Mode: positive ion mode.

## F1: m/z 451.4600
m/z 95.0854 | 1 / 97.1011 | 1 / 109.1009 | 2 / 123.1166 | 48 <C9H15+> / 135.0802 | 2 / 140.1431 | 6 <C9H18N+> / 141.1462 | 1 / 149.0595 | 2 / 169.1332 | 2 / 312.3256 | 8 <C20H42NO+> / 378.3724 | 24 <C25H48NO+ loss of C4H11N> / 433.4085 | 1 / 434.4347 | 22 <C29H56NO+ loss of NH3> / 451.4614 | 100 <C29H59N2O+ (precursor)>
Assignment: C29H59N2O+; most likely C29H58N2O as [M+H]+. No structure assigned. Retention time: 2068 s.
Ranked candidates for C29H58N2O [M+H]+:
  CCCCCCCCCCCCCCCCCCCC(=O)NC1CC(C)(C)NC(C)(C)C1 (in silico), p=19%
  not listed, p=81%

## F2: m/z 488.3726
m/z 95.0855 | 30 <C7H11+> / 97.1011 | 9 <C7H13+> / 107.0854 | 22 <C8H11+> / 109.1010 | 42 <C8H13+> / 111.0801 | 13 <C7H11O+> / 121.1006 | 21 <C9H13+> / 123.0801 | 16 <C8H11O+> / 123.1165 | 32 <C9H15+> / 135.0804 | 47 <C9H11O+> / 135.1161 | 17 <C10H15+> / 137.0952 | 17 <C9H13O+> / 137.1323 | 13 <C10H17+> / 139.0750 | 20 <C8H11O2+> / 149.0593 | 28 <C9H9O2+> / 149.0960 | 12 <C10H13O+> / 149.1320 | 25 <C11H17+> / 151.1486 | 16 <C11H19+> / 153.0914 | 13 <C9H13O2+> / 163.0745 | 19 <C10H11O2+> / 163.1105 | 12 <C11H15O+> / 163.1475 | 34 <C12H19+> / 165.1636 | 25 <C12H21+> / 167.0717 | 10 / 173.1321 | 14 <C13H17+> / 177.0904 | 17 <C11H13O2+> / 181.0850 | 13 <C10H13O3+> / 187.1476 | 19 <C14H19+> / 191.1431 | 24 <C13H19O+> / 195.1375 | 88 <C12H19O2+> / 205.1581 | 71 <C14H21O+> / 207.1750 | 11 <C14H23O+> / 209.1530 | 46 <C13H21O2+> / 215.1430 | 19 <C15H19O+> / 233.1529 | 100 <C15H21O2+> / 251.1638 | 61 <C15H23O3+> / 432.2682 | 13
Assignment: C30H50NO4+; most likely C30H46O4 as [M+NH4]+. No structure assigned. Retention time: 2040 s.

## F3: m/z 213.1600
m/z 95.0855 | 2 / 96.0807 | 8 <C6H10N+> / 98.0963 | 62 <C6H12N+> / 112.1119 | 44 <C7H14N+> / 113.1069 | 3 / 114.0910 | 3 / 138.1274 | 23 <C9H16N+ loss of C2H5NO2> / 153.1382 | 100 <C9H17N2+ loss of C2H4O2> / 196.1694 | 3 / 213.1591 | 62 <C11H21N2O2+ (precursor)>
Assignment: C11H21N2O2+; most likely C11H20N2O2 as [M+H]+. No structure assigned. Retention time: 2070 s.

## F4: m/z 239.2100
m/z 95.0854 | 1 / 98.0964 | 7 <C6H12N+> / 109.1010 | 1 / 116.9679 | 1 / 124.1119 | 9 <C8H14N+> / 125.0959 | 6 <C8H13O+> / 126.1275 | 4 <C8H16N+> / 127.1308 | 4 / 137.1322 | 1 / 138.1274 | 7 <C9H16N+> / 139.1115 | 8 <C9H15O+> / 139.1226 | 3 <C8H15N2+> / 140.1259 | 2 / 140.1428 | 1 / 156.1379 | 2 / 164.1431 | 8 <C11H18N+ loss of C3H9NO> / 165.1273 | 2 / 178.1588 | 3 <C12H20N+ loss of C2H7NO> / 179.1433 | 1 / 182.1536 | 43 <C11H20NO+ loss of C3H7N> / 196.1692 | 15 <C12H22NO+ loss of C2H5N> / 221.2010 | 9 <C14H25N2+ loss of H2O> / 222.1848 | 17 <C14H24NO+ loss of NH3> / 239.2114 | 100 <C14H27N2O+ (precursor)>
Assignment: Ion formula C14H27N2O+; adduct and structure open. Retention time: 2096 s.

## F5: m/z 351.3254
m/z 95.0854 | 75 <C7H11+> / 97.1011 | 40 <C7H13+> / 109.1010 | 82 <C8H13+> / 111.1167 | 35 <C8H15+> / 113.0595 | 33 <C6H9O2+> / 121.1009 | 12 <C9H13+> / 123.0803 | 12 <C8H11O+> / 123.1166 | 82 <C9H15+> / 137.0957 | 18 <C9H13O+> / 137.1322 | 100 <C10H17+> / 141.0907 | 33 <C8H13O2+> / 149.1321 | 12 <C11H17+> / 151.1116 | 15 <C10H15O+> / 151.1479 | 41 <C11H19+> / 155.1064 | 14 <C9H15O2+> / 161.1324 | 11 <C12H17+> / 163.1479 | 12 <C12H19+> / 165.1271 | 26 <C11H17O+> / 165.1634 | 29 <C12H21+> / 179.1429 | 21 <C12H19O+> / 179.1791 | 31 <C13H23+> / 183.1376 | 73 <C11H19O2+> / 189.1636 | 12 <C14H21+> / 193.1584 | 17 <C13H21O+> / 197.1532 | 15 <C12H21O2+> / 207.1739 | 24 <C14H23O+> / 221.1894 | 17 <C15H25O+> / 221.2260 | 12 <C16H29+> / 225.1846 | 12 <C14H25O2+> / 249.2205 | 24 <C17H29O+> / 263.2361 | 14 <C18H31O+ loss of C5H12O> / 267.2316 | 11 <C17H31O2+ loss of C6H12> / 305.3192 | 11 <C22H41+ loss of CH2O2> / 315.3036 | 19 <C23H39+ loss of 2 H2O> / 333.3146 | 56 <C23H41O+ loss of H2O> / 351.3232 | 56 <C23H43O2+ (precursor)>
Assignment: Ion formula C23H43O2+; adduct and structure open. Retention time: 2126 s.

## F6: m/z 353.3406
m/z 93.0697 | 5 <C7H9+> / 95.0854 | 39 <C7H11+> / 97.0646 | 5 <C6H9O+> / 97.1010 | 40 <C7H13+> / 107.0853 | 21 <C8H11+> / 109.1010 | 100 <C8H13+> / 111.0800 | 3 / 111.1166 | 37 <C8H15+> / 113.0959 | 4 / 115.0752 | 11 <C6H11O2+> / 121.1009 | 26 <C9H13+> / 123.1165 | 51 <C9H15+> / 125.0958 | 29 <C8H13O+> / 125.1322 | 14 <C9H17+> / 127.1112 | 6 <C8H15O+> / 135.1164 | 17 <C10H15+> / 137.1320 | 22 <C10H17+> / 139.1114 | 8 <C9H15O+> / 149.1321 | 50 <C11H17+> / 151.1477 | 27 <C11H19+> / 163.1477 | 12 <C12H19+> / 165.1633 | 5 <C12H21+> / 167.1426 | 7 <C11H19O+> / 177.1640 | 6 <C13H21+> / 179.1784 | 3 / 191.1791 | 16 <C14H23+> / 193.1955 | 4 / 241.1204 | 5 / 277.2889 | 6 <C20H37+ loss of C3H8O2> / 295.2998 | 3 / 297.2021 | 5 / 317.3202 | 7 <C23H41+ loss of 2 H2O> / 324.3274 | 3 / 335.3299 | 9 <C23H43O+ loss of H2O> / 336.3250 | 8 / 353.3393 | 33 <C23H45O2+ (precursor)>
Assignment: C23H45O2+; most likely C23H44O2 as [M+H]+. No structure assigned. Retention time: 2089 s.

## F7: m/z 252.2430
m/z 98.0962 | 5 <C6H12N+> / 113.1070 | 3 / 138.1274 | 9 <C9H16N+> / 140.1430 | 100 <C9H18N+> / 153.1382 | 51 <C9H17N2+ loss of C6H13N> / 155.1538 | 5 <C9H19N2+ loss of C6H11N> / 180.1742 | 14 <C12H22N+ loss of C3H8N2> / 195.1850 | 19 <C12H23N2+ loss of C3H7N> / 252.2434 | 22 <C15H30N3+ (precursor)>
Assignment: C15H30N3+; most likely C15H29N3 as [M+H]+. No structure assigned. Retention time: 2108 s.

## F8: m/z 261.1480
m/z 95.0856 | 7 <C7H11+> / 97.1023 | 4 / 107.0493 | 8 <C7H7O+> / 107.0856 | 7 <C8H11+> / 121.1012 | 8 <C9H13+> / 133.0993 | 4 / 135.0802 | 100 <C9H11O+> / 135.1171 | 12 <C10H15+> / 149.0227 | 4 <C8H5O3+> / 149.0595 | 19 <C9H9O2+> / 149.0965 | 6 <C10H13O+> / 149.1327 | 8 <C11H17+> / 163.1484 | 10 <C12H19+ loss of C4H2O3> / 173.0947 | 5 <C12H13O+ loss of C4H8O2> / 177.0910 | 10 <C11H13O2+ loss of C5H8O> / 177.1635 | 13 <C13H21+ loss of C3O3> / 187.1108 | 6 <C13H15O+ loss of C3H6O2> / 191.1077 | 6 / 201.1257 | 5 <C14H17O+ loss of C2H4O2> / 203.1402 | 5 / 205.1207 | 7 <C13H17O2+ loss of C3H4O> / 205.1953 | 9 / 215.1434 | 6 <C15H19O+ loss of CH2O2> / 219.1035 | 5 / 219.1386 | 5 <C14H19O2+ loss of C2H2O> / 233.1522 | 6 <C15H21O2+ loss of CO> / 243.1735 | 13 / 243.2097 | 9 / 253.8733 | 3
Assignment: Ion formula C16H21O3+; adduct and structure open. Retention time: 2051 s.

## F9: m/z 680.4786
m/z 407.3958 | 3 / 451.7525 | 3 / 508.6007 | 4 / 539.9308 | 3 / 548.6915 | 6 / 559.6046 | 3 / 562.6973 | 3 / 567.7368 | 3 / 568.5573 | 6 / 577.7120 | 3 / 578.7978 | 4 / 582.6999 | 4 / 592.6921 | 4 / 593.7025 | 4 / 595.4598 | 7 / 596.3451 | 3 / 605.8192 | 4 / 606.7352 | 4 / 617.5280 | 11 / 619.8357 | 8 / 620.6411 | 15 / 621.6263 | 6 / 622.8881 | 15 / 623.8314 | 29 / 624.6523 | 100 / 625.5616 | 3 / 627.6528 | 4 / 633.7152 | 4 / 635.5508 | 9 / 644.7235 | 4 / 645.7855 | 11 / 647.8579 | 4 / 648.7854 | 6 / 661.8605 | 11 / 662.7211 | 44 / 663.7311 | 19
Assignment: No annotation. Retention time: 2190 s.

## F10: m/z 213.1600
m/z 96.0808 | 5 <C6H10N+> / 98.0963 | 43 <C6H12N+> / 112.1119 | 36 <C7H14N+> / 113.1071 | 2 / 114.0912 | 3 / 138.1274 | 21 <C9H16N+ loss of C2H5NO2> / 153.1383 | 90 <C9H17N2+ loss of C2H4O2> / 196.1689 | 2 / 213.1593 | 100 <C11H21N2O2+ (precursor)>
Assignment: C11H21N2O2+; most likely C11H20N2O2 as [M+H]+. No structure assigned. Retention time: 2135 s.

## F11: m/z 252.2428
m/z 98.0963 | 5 <C6H12N+> / 138.1275 | 10 <C9H16N+> / 140.1431 | 100 <C9H18N+> / 153.1383 | 49 <C9H17N2+ loss of C6H13N> / 155.1541 | 5 <C9H19N2+ loss of C6H11N> / 180.1743 | 13 <C12H22N+ loss of C3H8N2> / 195.1851 | 18 <C12H23N2+ loss of C3H7N> / 252.2433 | 22 <C15H30N3+ (precursor)>
Assignment: C15H30N3+; most likely C15H29N3 as [M+H]+. No structure assigned. Retention time: 2172 s.

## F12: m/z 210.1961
m/z 96.0807 | 3 / 98.0962 | 18 <C6H12N+> / 113.1070 | 11 <C6H13N2+ loss of C6H11N> / 138.1273 | 47 <C9H16N+ loss of C3H8N2> / 148.1115 | 4 / 150.0911 | 3 / 150.1276 | 3 / 153.1381 | 100 <C9H17N2+ loss of C3H7N> / 164.1064 | 2 / 178.1223 | 2 / 192.1368 | 2 / 193.1695 | 9 <C12H21N2+ loss of NH3> / 210.1958 | 22 <C12H24N3+ (precursor)>
Assignment: C12H24N3+; most likely C12H23N3 as [M+H]+. No structure assigned. Retention time: 2077 s.

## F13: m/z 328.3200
m/z 267.2673 | 2 / 280.2990 | 4 <C19H38N+ loss of CH4O2> / 298.3101 | 67 <C19H40NO+ loss of CH2O> / 328.3212 | 100 <C20H42NO2+ (precursor)>
Assignment: C20H42NO2+; most likely C20H41NO2 as [M+H]+. No structure assigned. Retention time: 2139 s.
Ranked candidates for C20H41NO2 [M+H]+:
  NAE 18:0, CCCCCCCCCCCCCCCCCC(=O)NCCO, p=24%
  N,N-Dimethylsphingosine, CCCCCCCCCCCCCC=CC(O)C(CO)N(C)C, p=3%
  not listed, p=73%

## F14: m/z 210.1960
m/z 96.0808 | 5 <C6H10N+> / 98.0962 | 17 <C6H12N+> / 113.1070 | 13 <C6H13N2+ loss of C6H11N> / 138.1272 | 43 <C9H16N+ loss of C3H8N2> / 148.1114 | 4 / 150.0904 | 3 / 153.1381 | 100 <C9H17N2+ loss of C3H7N> / 164.1071 | 3 / 193.1693 | 7 <C12H21N2+ loss of NH3> / 210.1956 | 20 <C12H24N3+ (precursor)>
Assignment: C12H24N3+; most likely C12H23N3 as [M+H]+. No structure assigned. Retention time: 2140 s.

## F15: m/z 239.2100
m/z 95.0855 | 4 <C7H11+> / 98.0963 | 23 <C6H12N+> / 100.1120 | 2 / 107.0852 | 2 / 116.9678 | 5 / 121.1011 | 3 / 124.1118 | 21 <C8H14N+> / 125.0958 | 29 <C8H13O+> / 126.1274 | 13 <C8H16N+> / 127.1308 | 9 / 137.1322 | 3 / 138.1273 | 16 <C9H16N+> / 139.1114 | 33 <C9H15O+> / 139.1226 | 7 <C8H15N2+> / 140.1262 | 4 / 140.1428 | 3 / 156.1383 | 2 / 164.1431 | 20 <C11H18N+ loss of C3H9NO> / 165.1270 | 8 <C11H17O+ loss of C3H10N2> / 178.1586 | 7 <C12H20N+ loss of C2H7NO> / 179.1433 | 4 <C12H19O+ loss of C2H8N2> / 182.1535 | 100 <C11H20NO+ loss of C3H7N> / 196.1691 | 33 <C12H22NO+ loss of C2H5N> / 221.2010 | 12 <C14H25N2+ loss of H2O> / 222.1847 | 33 <C14H24NO+ loss of NH3> / 239.2112 | 98 <C14H27N2O+ (precursor)>
Assignment: Ion formula C14H27N2O+; adduct and structure open. Retention time: 2156 s.

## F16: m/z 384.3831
m/z 95.0855 | 9 <C7H11+> / 97.1011 | 5 <C7H13+> / 103.0753 | 5 <C5H11O2+> / 109.1010 | 5 <C8H13+> / 111.1167 | 2 / 123.1167 | 3 / 184.2058 | 2 / 286.3098 | 2 / 298.3098 | 3 / 323.3301 | 87 <C22H43O+ loss of C2H7NO> / 324.3275 | 2 / 336.3613 | 2 / 338.3417 | 2 / 342.3367 | 3 / 354.3722 | 11 <C23H48NO+ loss of CH2O> / 366.3724 | 10 <C24H48NO+ loss of H2O> / 384.3853 | 100 <C24H50NO2+ (precursor)>
Assignment: Best ion formula, uncertain: C24H50NO2+. Retention time: 2106 s.

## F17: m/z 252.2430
m/z 98.0963 | 5 <C6H12N+> / 113.1070 | 3 / 138.1274 | 8 <C9H16N+> / 140.1431 | 100 <C9H18N+> / 153.1382 | 48 <C9H17N2+ loss of C6H13N> / 155.1539 | 5 <C9H19N2+ loss of C6H11N> / 180.1742 | 15 <C12H22N+ loss of C3H8N2> / 195.1850 | 17 <C12H23N2+ loss of C3H7N> / 252.2434 | 24 <C15H30N3+ (precursor)>
Assignment: C15H30N3+; most likely C15H29N3 as [M+H]+. No structure assigned. Retention time: 2047 s.

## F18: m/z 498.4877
m/z 140.1435 | 1 <C9H18N+> / 143.0699 | 1 <C7H11O3+> / 210.1850 | 1 <C13H24NO+> / 230.1170 | 1 / 231.1247 | 2 / 242.2111 | 15 <C14H28NO2+> / 268.2991 | 1 <C18H38N+> / 282.3160 | 1 <C19H40N+> / 296.3306 | 15 <C20H42N+> / 300.3256 | 2 <C19H42NO+> / 442.2569 | 1 / 480.4769 | 6 <C31H62NO2+ loss of H2O> / 498.4873 | 100 <C31H64NO3+ (precursor)>
Assignment: C31H64NO3+; most likely C31H63NO3 as [M+H]+. No structure assigned. Likely class: Fatty Acyls. Retention time: 2138 s.

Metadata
Organism or sample type: Homo sapiens
Mass spectrometer: LTQ Orbitrap Velos
Study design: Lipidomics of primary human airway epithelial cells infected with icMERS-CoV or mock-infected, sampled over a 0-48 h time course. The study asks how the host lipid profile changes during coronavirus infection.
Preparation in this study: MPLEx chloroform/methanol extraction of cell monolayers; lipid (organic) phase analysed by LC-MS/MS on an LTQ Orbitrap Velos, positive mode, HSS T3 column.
Run details: method: lipidomics LC-MS/MS positive mode, HSS T3 column, LTQ Orbitrap Velos; material: primary human airway epithelial cells; treatment: mock infection; time: 12 h
Dataset: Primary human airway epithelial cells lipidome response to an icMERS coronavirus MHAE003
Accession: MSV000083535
